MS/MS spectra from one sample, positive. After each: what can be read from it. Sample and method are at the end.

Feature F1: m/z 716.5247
S 20-100%:
601.517, 95.086 [C7H11+], 81.070 [C6H9+], 575.501 [C37H67O4+], 600.507, 267.087, 285.096, 109.101 [C8H13+], 602.535, 83.086 [C6H11+], 293.215 [C21H27N+•], 576.519, 121.103, 589.526, 117.092, 123.118, 93.070 [C7H9+], 221.084 [C15H11NO+•]
Annotation: phosphatidylethanolamine; PE 34:2; C39H74NO8P; [M+H]+. RT 6.2 min.

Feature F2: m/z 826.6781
S 20-100%:
262.253 [C18H32N+], 263.256, 628.603 [C42H78NO2+]
M 5-20%:
646.615 [C42H80NO3+], 629.609, 280.263 [C18H34NO+], 95.086 [C7H11+], 250.253 [C17H32N+], 647.617, 262.227, 81.070 [C6H9+]
W 0-5%:
121.101 [C9H13+], 245.226 [C18H29+], 94.065 [C6H8N+], 630.616 [C42H80NO2+], 177.055 [C10H9O3+], 384.384 [C24H50NO2+], 197.081 [C10H13O4+]
Annotation: Likely formula C48H91NO9 ([M+H]+, ion C48H92NO9+). Class: Sphingolipids. (p = 0.98). RT 6.2 min.

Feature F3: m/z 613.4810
S 20-100%:
613.482 [C39H65O5+ (precursor)], 81.070 [C6H9+], 95.086 [C7H11+], 109.101 [C8H13+], 93.070 [C7H9+], 121.101 [C9H13+], 135.119, 335.258 [C21H35O3+], 107.086 [C8H11+], 133.101 [C10H13+], 119.086 [C9H11+], 173.133 [C13H17+], 145.101 [C11H13+], 161.133 [C12H17+], 147.117 [C11H15+], 261.221 [C18H29O+], 337.274 [C21H37O3+], 159.117 [C12H15+]
Annotation: Likely formula C39H64O5 ([M+H]+, ion C39H65O5+). Class: Glycerolipids. (p = 0.95). RT 6.2 min.

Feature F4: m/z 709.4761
S 20-100%:
134.982 [CH5NaO4P+], 597.485, 599.501 [C37H68NaO4+], 598.489, 95.086 [C7H11+], 81.070 [C6H9+], 709.476 [C38H71NaO8P+ (precursor)]
M 5-20%:
109.101 [C8H13+], 575.503, 93.070 [C7H9+], 123.117 [C9H15+], 79.054 [C6H7+], 83.086 [C6H11+], 121.101 [C9H13+], 647.423, 596.473, 107.086 [C8H11+], 135.117 [C10H15+]
Annotation: Likely formula C38H71O8P ([M+Na]+, ion C38H71NaO8P+). Class: Glycerophospholipids. (p = 0.93). RT 6.4 min.
Structure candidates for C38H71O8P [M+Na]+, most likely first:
0.30 CCCCCC=CCC=CCCCCCCCC(=O)OC(COC(=O)CCCCCCCCCCCCCCC)COP(=O)(O)OC
0.05 CCCCCC=CCC=CCCCCCCCC(=O)OCC(COP(=O)(O)OC)OC(=O)CCCCCCCCCCCCCCC (in silico)
0.04 CCCCCCC=CCC=CCCCCCCCC(=O)OC(COC(=O)CCCCCCCCCCCCCC)COP(=O)(O)OC
0.03 CCCCCC=CCC=CCCCCCCCCCC(=O)OC(COC(=O)CCCCCCCCCCCCC)COP(=O)(O)OC
0.58 other

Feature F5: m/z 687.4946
S 20-100%:
575.503 [C37H67O4+], 95.086 [C7H11+], 81.070 [C6H9+], 576.509 [C37H68O4+•], 109.101 [C8H13+], 573.498 [C34H70O4P+]
M 5-20%:
85.102 [C6H13+], 169.028, 83.086 [C6H11+], 123.118, 93.071 [C7H9+], 574.503, 97.102 [C7H13+], 107.087, 447.355, 121.102, 313.278, 117.092 [C6H13O2+]
Annotation: Likely formula C38H71O8P ([M+H]+, ion C38H72O8P+). Class: Glycerophospholipids. (p = 0.96). RT 6.5 min.
Structure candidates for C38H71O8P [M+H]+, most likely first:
0.30 CCCCCC=CCC=CCCCCCCCC(=O)OC(COC(=O)CCCCCCCCCCCCCCC)COP(=O)(O)OC
0.05 CCCCCC=CCC=CCCCCCCCC(=O)OCC(COP(=O)(O)OC)OC(=O)CCCCCCCCCCCCCCC (in silico)
0.65 other

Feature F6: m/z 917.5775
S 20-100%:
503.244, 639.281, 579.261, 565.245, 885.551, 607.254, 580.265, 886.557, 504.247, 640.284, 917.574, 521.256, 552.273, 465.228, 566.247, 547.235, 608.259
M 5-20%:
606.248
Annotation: No confident match or formula. RT 6.6 min.

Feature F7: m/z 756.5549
S 20-100%:
184.073 [C5H15NO4P+], 599.504 [C39H67O4+], 600.507, 156.964, 81.070 [C6H9+], 95.085 [C7H11+], 325.211
M 5-20%:
475.219, 109.101 [C8H13+], 169.026 [C4H10O5P+], 476.226, 326.214, 601.513, 86.097 [C5H12N+], 337.274 [C21H37O3+], 124.939, 453.246, 196.998
Annotation: Level 3: PC 34:3 | C42H78NO8P | [M+H]+. RT 6.7 min.

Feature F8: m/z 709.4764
S 20-100%:
134.982 [CH5NaO4P+], 597.485, 598.489, 81.070 [C6H9+], 95.085 [C7H11+], 599.502 [C37H68NaO4+]
M 5-20%:
709.477 [C38H71NaO8P+ (precursor)], 575.502, 109.101 [C8H13+], 596.473, 83.086 [C6H11+], 576.506, 123.117 [C9H15+], 93.070 [C7H9+], 121.101 [C9H13+], 107.085 [C8H11+]
W 0-5%:
79.054 [C6H7+], 453.237 [C22H39NaO6P+]
Annotation: Likely formula C38H71O8P ([M+Na]+, ion C38H71NaO8P+). Class: Glycerophospholipids. (p = 0.95). RT 6.8 min.
Structure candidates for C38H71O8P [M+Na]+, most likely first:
0.30 CCCCCC=CCC=CCCCCCCCC(=O)OC(COC(=O)CCCCCCCCCCCCCCC)COP(=O)(O)OC
0.05 CCCCCC=CCC=CCCCCCCCC(=O)OCC(COP(=O)(O)OC)OC(=O)CCCCCCCCCCCCCCC (in silico)
0.04 CCCCCCC=CCC=CCCCCCCCC(=O)OC(COC(=O)CCCCCCCCCCCCCC)COP(=O)(O)OC
0.03 CCCCCC=CCC=CCCCCCCCCCC(=O)OC(COC(=O)CCCCCCCCCCCCC)COP(=O)(O)OC
0.58 other

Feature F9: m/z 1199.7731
S 20-100%:
219.174 [C15H23O+ from *Cc1cc(C(C)(C)C)c(O)c(C(C)(C)C)c1], 1199.774 [C73H108NaO12+ (precursor)]
M 5-20%:
220.178, 203.143 [C14H19O+]
W 0-5%:
921.587, 922.593, 204.147, 221.181, 205.123, 163.111
Annotation: C73H108O12, seen as [M+Na]+; assigned to Antioxidant 1010, CC(C)(C)c1cc(CCC(=O)OCC(COC(=O)CCc2cc(C(C)(C)C)c(O)c(C(C)(C)C)c2)(COC(=O)CCc2cc(C(C)(C)C)c(O)c(C(C)(C)C)c2)COC(=O)CCc2cc(C(C)(C)C)c(O)c(C(C)(C)C)c2)cc(C(C)(C)C)c1O. (p = 0.96). RT 6.8 min.
Structure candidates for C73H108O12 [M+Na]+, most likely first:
0.96 Antioxidant 1010, CC(C)(C)c1cc(CCC(=O)OCC(COC(=O)CCc2cc(C(C)(C)C)c(O)c(C(C)(C)C)c2)(COC(=O)CCc2cc(C(C)(C)C)c(O)c(C(C)(C)C)c2)COC(=O)CCc2cc(C(C)(C)C)c(O)c(C(C)(C)C)c2)cc(C(C)(C)C)c1O
0.04 other

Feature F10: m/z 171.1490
S 20-100%:
171.149 [C9H19N2O+ (precursor)], 89.071 [C3H9N2O+], 100.112 [C6H14N+]
M 5-20%:
83.086 [C6H11+]
W 0-5%:
130.062, 101.116, 128.145, 105.981, 129.989
Annotation: Likely formula C9H18N2O ([M+H]+, ion C9H19N2O+). (p = 0.98). RT 6.9 min.
Structure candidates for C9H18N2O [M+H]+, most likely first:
0.24 1-Cyclohexyl-3-ethylurea, CCNC(=O)NC1CCCCC1
0.07 2-amino-N-cyclohexylpropanamide, CC(N)C(=O)NC1CCCCC1
0.69 other

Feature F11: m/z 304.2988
S 20-100%:
304.299 [C21H38N+ (precursor)], 91.054 [C7H7+], 212.237 [C14H30N+]
W 0-5%:
213.243, 92.058, 129.989, 172.224
Annotation: Benzododecinium, CCCCCCCCCCCC[N+](C)(C)Cc1ccccc1 or a close isomer (C21H38N, [M]+). Class: Benzene and substituted derivatives. (p = 0.95). RT 6.9 min.
Structure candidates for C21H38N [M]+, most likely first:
0.95 Benzododecinium, CCCCCCCCCCCC[N+](C)(C)Cc1ccccc1
0.05 other

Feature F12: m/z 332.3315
S 20-100%:
332.331 [C23H42N+ (precursor)], 91.054 [C7H7+], 240.268 [C16H34N+]
M 5-20%:
129.989
W 0-5%:
241.277, 288.902
Annotation: Benzyl-dimethyl-tetradecylammonium, CCCCCCCCCCCCCC[N+](C)(C)Cc1ccccc1 or a close isomer (C23H42N, [M]+). Class: Benzene and substituted derivatives. (p = 0.92). RT 7.0 min.
Structure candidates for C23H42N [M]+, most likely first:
0.92 Benzyl-dimethyl-tetradecylammonium, CCCCCCCCCCCCCC[N+](C)(C)Cc1ccccc1
0.08 other

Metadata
Sample origin: Zea mays
Acquired on: Q-Exactive
Preparation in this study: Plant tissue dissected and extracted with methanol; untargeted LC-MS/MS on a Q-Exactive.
Extract: methanol
Material: corn plant tissue
Treatment: untreated control
Study: Corn-Bacillus Interaction V
Tags: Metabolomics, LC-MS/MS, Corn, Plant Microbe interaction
